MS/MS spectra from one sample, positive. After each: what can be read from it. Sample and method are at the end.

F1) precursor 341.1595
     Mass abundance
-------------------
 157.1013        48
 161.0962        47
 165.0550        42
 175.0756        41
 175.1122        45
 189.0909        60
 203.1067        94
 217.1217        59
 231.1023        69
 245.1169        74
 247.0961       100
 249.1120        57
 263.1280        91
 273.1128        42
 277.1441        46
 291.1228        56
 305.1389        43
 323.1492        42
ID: C17H25O7+; most likely C17H24O7 as [M+H]+. No structure assigned. RT = 6.5 min.
Peaks: 323.1492 C17H23O6+ loss of H2O; 305.1389 C17H21O5+ loss of 2 H2O; 291.1228 C16H19O5+ loss of CH6O2; 277.1441 C16H21O4+ loss of CH2O2 + H2O; 273.1128 C16H17O4+ loss of CH8O3; 263.1280 C15H19O4+ loss of C2H6O3; 249.1120 C14H17O4+ loss of C3H8O3; 247.0961 C14H15O4+ loss of C3H10O3; 245.1169 C15H17O3+ loss of C2H8O4; 231.1023 C14H15O3+; 217.1217 C14H17O2+; 203.1067 C13H15O2+; 189.0909 C12H13O2+; 175.1122 C12H15O+; 175.0756 C11H11O2+; 165.0550 C9H9O3+; 161.0962 C11H13O+; 157.1013 C12H13+

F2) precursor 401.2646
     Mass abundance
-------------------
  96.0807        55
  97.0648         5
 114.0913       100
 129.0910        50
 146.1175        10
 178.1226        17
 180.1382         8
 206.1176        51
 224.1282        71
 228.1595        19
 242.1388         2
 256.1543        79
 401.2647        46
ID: Ion formula C20H37N2O6+; adduct and structure open. Class: Fatty Acyls. RT = 6.5 min.
Peaks: 401.2647 C20H37N2O6+ (precursor); 256.1543 C13H22NO4+; 228.1595 C12H22NO3+; 224.1282 C12H18NO3+; 206.1176 C12H16NO2+; 180.1382 C11H18NO+; 178.1226 C11H16NO+; 146.1175 C7H16NO2+; 129.0910 C7H13O2+; 114.0913 C6H12NO+; 97.0648 C6H9O+; 96.0807 C6H10N+

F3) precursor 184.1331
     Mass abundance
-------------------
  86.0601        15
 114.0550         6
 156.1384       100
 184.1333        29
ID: Ion formula C10H18NO2+; adduct and structure open. RT = 6.6 min.
Peaks: 184.1333 C10H18NO2+ (precursor); 156.1384 C9H18NO+ loss of CO; 114.0550 C5H8NO2+ loss of C5H10; 86.0601 C4H8NO+ loss of C6H10O

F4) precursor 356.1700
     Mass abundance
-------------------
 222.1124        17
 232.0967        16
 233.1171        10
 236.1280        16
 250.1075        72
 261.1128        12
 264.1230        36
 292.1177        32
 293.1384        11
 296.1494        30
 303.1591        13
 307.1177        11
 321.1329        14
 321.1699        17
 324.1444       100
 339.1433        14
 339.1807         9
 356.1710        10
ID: Ion formula C17H26NO7+; adduct and structure open. RT = 6.6 min.
Peaks: 356.1710 C17H26NO7+ (precursor); 339.1433 C17H23O7+ loss of NH3; 324.1444 C16H22NO6+ loss of CH4O; 321.1329 C17H21O6+ loss of H2O + NH3; 307.1177 C16H19O6+ loss of CH7NO; 296.1494 C15H22NO5+ loss of C2H4O2; 293.1384 C16H21O5+ loss of CH5NO2; 292.1177 C15H18NO5+ loss of C2H8O2; 264.1230 C14H18NO4+ loss of C3H8O3; 261.1128 C15H17O4+ loss of C2H9NO3; 250.1075 C13H16NO4+; 236.1280 C13H18NO3+; 233.1171 C14H17O3+; 222.1124 C12H16NO3+

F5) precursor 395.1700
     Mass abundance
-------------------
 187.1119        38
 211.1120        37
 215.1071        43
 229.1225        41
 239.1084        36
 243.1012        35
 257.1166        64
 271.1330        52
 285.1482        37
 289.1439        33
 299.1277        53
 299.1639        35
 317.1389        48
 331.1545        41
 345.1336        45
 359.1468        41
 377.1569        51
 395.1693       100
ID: C20H27O8+; most likely C20H26O8 as [M+H]+. No structure assigned. RT = 6.6 min.
Peaks: 395.1693 C20H27O8+ (precursor); 345.1336 C19H21O6+ loss of CH6O2; 331.1545 C19H23O5+ loss of CH2O2 + H2O; 317.1389 C18H21O5+ loss of C2H6O3; 299.1639 C19H23O3+ loss of CH4O5; 299.1277 C18H19O4+ loss of C2H8O4; 289.1439 C17H21O4+; 285.1482 C18H21O3+; 271.1330 C17H19O3+; 257.1166 C16H17O3+; 243.1012 C15H15O3+; 229.1225 C15H17O2+; 215.1071 C14H15O2+; 211.1120 C15H15O+; 187.1119 C13H15O+

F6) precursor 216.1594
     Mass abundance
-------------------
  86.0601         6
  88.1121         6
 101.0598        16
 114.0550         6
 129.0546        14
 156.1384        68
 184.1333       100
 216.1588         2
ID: C11H22NO3+; most likely C11H21NO3 as [M+H]+. No structure assigned. Class: Fatty Acyls. RT = 6.6 min.
Peaks: 216.1588 C11H22NO3+ (precursor); 184.1333 C10H18NO2+ loss of CH4O; 156.1384 C9H18NO+ loss of C2H4O2; 129.0546 C6H9O3+ loss of C5H13N; 114.0550 C5H8NO2+; 101.0598 C5H9O2+; 88.1121 C5H14N+; 86.0601 C4H8NO+

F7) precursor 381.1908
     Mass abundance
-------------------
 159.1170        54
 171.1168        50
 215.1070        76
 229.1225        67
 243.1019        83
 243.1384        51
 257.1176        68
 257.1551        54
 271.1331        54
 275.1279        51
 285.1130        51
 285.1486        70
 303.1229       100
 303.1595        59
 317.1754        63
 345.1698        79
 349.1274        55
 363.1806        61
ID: C20H29O7+; most likely C20H28O7 as [M+H]+. No structure assigned. RT = 6.6 min.
Peaks: 363.1806 C20H27O6+ loss of H2O; 345.1698 C20H25O5+ loss of 2 H2O; 317.1754 C19H25O4+ loss of CH2O2 + H2O; 303.1595 C18H23O4+ loss of C2H6O3; 303.1229 C17H19O5+ loss of C3H10O2; 285.1486 C18H21O3+ loss of C2H8O4; 285.1130 C17H17O4+ loss of C3H12O3; 275.1279 C16H19O4+; 271.1331 C17H19O3+; 243.1384 C16H19O2+; 229.1225 C15H17O2+; 215.1070 C14H15O2+; 171.1168 C13H15+; 159.1170 C12H15+

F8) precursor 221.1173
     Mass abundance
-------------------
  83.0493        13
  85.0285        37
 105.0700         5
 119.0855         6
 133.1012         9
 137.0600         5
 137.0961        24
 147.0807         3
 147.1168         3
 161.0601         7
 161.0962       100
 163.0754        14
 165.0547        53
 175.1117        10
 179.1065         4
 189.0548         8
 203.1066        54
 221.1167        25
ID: Ion formula C13H17O3+; adduct and structure open. RT = 6.6 min.
Peaks: 221.1167 C13H17O3+ (precursor); 203.1066 C13H15O2+ loss of H2O; 175.1117 C12H15O+ loss of CH2O2; 165.0547 C9H9O3+ loss of C4H8; 163.0754 C10H11O2+ loss of C3H6O; 161.0962 C11H13O+ loss of C2H4O2; 161.0601 C10H9O2+ loss of C3H8O; 137.0961 C9H13O+ loss of C4H4O2; 137.0600 C8H9O2+ loss of C5H8O; 133.1012 C10H13+ loss of C3H4O3; 119.0855 C9H11+; 105.0700 C8H9+; 85.0285 C4H5O2+; 83.0493 C5H7O+

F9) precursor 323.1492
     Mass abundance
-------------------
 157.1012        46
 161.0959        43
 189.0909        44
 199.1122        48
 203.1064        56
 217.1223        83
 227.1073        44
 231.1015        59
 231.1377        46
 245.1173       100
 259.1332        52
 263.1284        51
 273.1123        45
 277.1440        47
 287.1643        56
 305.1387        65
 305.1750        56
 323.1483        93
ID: Ion formula C17H23O6+; adduct and structure open. RT = 6.6 min.
Peaks: 323.1483 C17H23O6+ (precursor); 305.1387 C17H21O5+ loss of H2O; 277.1440 C16H21O4+ loss of CH2O2; 273.1123 C16H17O4+ loss of CH6O2; 263.1284 C15H19O4+ loss of C2H4O2; 259.1332 C16H19O3+ loss of CH2O2 + H2O; 245.1173 C15H17O3+ loss of C2H6O3; 231.1377 C15H19O2+ loss of C2H4O4; 231.1015 C14H15O3+ loss of C3H8O3; 227.1073 C15H15O2+ loss of C2H8O4; 217.1223 C14H17O2+; 203.1064 C13H15O2+; 199.1122 C14H15O+; 189.0909 C12H13O2+; 161.0959 C11H13O+; 157.1012 C12H13+

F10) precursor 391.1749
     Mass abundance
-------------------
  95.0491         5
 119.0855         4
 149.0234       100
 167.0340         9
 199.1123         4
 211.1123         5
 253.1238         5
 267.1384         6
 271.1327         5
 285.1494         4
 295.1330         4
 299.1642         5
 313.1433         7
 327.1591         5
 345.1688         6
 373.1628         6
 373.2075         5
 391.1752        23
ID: Ion formula C21H27O7+; adduct and structure open. RT = 6.6 min.
Peaks: 391.1752 C21H27O7+ (precursor); 345.1688 C20H25O5+ loss of CH2O2; 327.1591 C20H23O4+ loss of CH2O2 + H2O; 313.1433 C19H21O4+ loss of C2H6O3; 299.1642 C19H23O3+ loss of C2H4O4; 295.1330 C19H19O3+ loss of C2H8O4; 285.1494 C18H21O3+; 271.1327 C17H19O3+; 267.1384 C18H19O2+; 211.1123 C15H15O+; 199.1123 C14H15O+; 167.0340 C8H7O4+; 149.0234 C8H5O3+; 119.0855 C9H11+; 95.0491 C6H7O+

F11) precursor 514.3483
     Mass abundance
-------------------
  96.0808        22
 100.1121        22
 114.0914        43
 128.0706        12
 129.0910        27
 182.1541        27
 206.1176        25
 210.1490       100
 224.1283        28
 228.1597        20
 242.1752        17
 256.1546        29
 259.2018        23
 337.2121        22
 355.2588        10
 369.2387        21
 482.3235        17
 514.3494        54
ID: C26H48N3O7+; most likely C26H47N3O7 as [M+H]+. No structure assigned. Class: Fatty Acyls. RT = 6.7 min.
Peaks: 514.3494 C26H48N3O7+ (precursor); 482.3235 C25H44N3O6+ loss of CH4O; 369.2387 C19H33N2O5+; 355.2588 C19H35N2O4+; 337.2121 C18H29N2O4+; 259.2018 C13H27N2O3+; 256.1546 C13H22NO4+; 242.1752 C13H24NO3+; 228.1597 C12H22NO3+; 224.1283 C12H18NO3+; 210.1490 C12H20NO2+; 206.1176 C12H16NO2+; 182.1541 C11H20NO+; 129.0910 C7H13O2+; 128.0706 C6H10NO2+; 114.0914 C6H12NO+; 100.1121 C6H14N+; 96.0808 C6H10N+
Chance of each structure for C26H47N3O7 [M+H]+: COC(=O)CCCCCNC(=O)CCCCCNC(=O)CCCCCNC(=O)CCCCC(=O)OC, p=46%; not listed, p=54%

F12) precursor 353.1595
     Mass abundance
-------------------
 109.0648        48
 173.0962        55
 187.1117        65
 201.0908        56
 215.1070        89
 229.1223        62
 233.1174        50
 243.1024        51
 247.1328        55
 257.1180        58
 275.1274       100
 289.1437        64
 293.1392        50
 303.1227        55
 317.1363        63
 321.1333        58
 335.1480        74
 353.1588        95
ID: C18H25O7+; most likely C18H24O7 as [M+H]+. No structure assigned. RT = 6.7 min.
Peaks: 353.1588 C18H25O7+ (precursor); 335.1480 C18H23O6+ loss of H2O; 321.1333 C17H21O6+ loss of CH4O; 303.1227 C17H19O5+ loss of CH6O2; 293.1392 C16H21O5+ loss of C2H4O2; 289.1437 C17H21O4+ loss of CH2O2 + H2O; 275.1274 C16H19O4+ loss of C2H6O3; 257.1180 C16H17O3+ loss of C2H8O4; 247.1328 C15H19O3+; 243.1024 C15H15O3+; 233.1174 C14H17O3+; 229.1223 C15H17O2+; 215.1070 C14H15O2+; 201.0908 C13H13O2+; 187.1117 C13H15O+; 173.0962 C12H13O+; 109.0648 C7H9O+

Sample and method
Source given for the study: environmental samples
MS platform: Q Exactive
Preparation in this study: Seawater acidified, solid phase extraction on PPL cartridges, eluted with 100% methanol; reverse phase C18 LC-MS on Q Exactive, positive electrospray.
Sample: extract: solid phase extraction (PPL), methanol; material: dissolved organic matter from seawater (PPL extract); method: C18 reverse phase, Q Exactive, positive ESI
Study: Lab ETNP 2017 and 2018
